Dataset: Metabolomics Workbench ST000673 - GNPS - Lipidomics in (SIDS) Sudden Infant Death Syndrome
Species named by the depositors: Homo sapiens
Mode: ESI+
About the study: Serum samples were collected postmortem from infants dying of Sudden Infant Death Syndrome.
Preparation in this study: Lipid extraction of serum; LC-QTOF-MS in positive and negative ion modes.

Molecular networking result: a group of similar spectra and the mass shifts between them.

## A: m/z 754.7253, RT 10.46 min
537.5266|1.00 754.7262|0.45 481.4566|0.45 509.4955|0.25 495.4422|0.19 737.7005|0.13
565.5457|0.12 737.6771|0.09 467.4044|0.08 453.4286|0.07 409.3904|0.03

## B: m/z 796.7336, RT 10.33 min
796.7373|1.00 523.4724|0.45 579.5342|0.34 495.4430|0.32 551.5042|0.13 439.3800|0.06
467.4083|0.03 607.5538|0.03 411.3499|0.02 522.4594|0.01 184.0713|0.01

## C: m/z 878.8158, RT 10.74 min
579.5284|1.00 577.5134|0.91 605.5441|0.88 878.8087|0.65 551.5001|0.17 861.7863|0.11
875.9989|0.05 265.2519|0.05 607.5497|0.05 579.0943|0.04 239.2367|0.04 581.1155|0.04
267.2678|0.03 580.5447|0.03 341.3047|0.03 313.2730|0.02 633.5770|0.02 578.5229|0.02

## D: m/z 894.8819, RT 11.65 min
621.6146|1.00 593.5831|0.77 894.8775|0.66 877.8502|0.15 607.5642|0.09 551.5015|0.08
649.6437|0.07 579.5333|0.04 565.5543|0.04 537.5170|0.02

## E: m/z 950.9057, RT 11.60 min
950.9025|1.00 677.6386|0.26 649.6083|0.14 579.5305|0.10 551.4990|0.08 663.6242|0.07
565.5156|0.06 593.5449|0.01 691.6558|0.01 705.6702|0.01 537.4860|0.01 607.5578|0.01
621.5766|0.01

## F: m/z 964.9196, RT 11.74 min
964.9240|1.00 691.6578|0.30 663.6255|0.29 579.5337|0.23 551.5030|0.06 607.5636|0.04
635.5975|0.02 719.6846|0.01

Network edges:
F vs B: delta m/z 168.1860, +C12H24
F vs C: delta m/z 86.1038, +C6H14
F vs D: delta m/z 70.0377, +C4H6O
F vs E: delta m/z 14.0139, +CH2
B vs A: delta m/z 42.0083, +C2H2O

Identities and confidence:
F: Lipid: TG 58:0 (C61H118O6, [M+NH4]+).
B: Lipid: TG 46:0 (C49H94O6, [M+NH4]+).
C: Lipid: TG 52:1 (C55H104O6, [M+NH4]+).
D: C57H112O5, [M+NH4]+: TG O-54:0 or an isomer (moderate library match). Only the total of carbons and double bonds is known. Class: ether triacylglycerol.
E: Level 3: TG 57:0 | C60H116O6 | [M+NH4]+.
A: C47H96NO5+; most likely C47H92O5 as [M+NH4]+. No structure assigned. Class: Glycerolipids. Confidence 0.92.
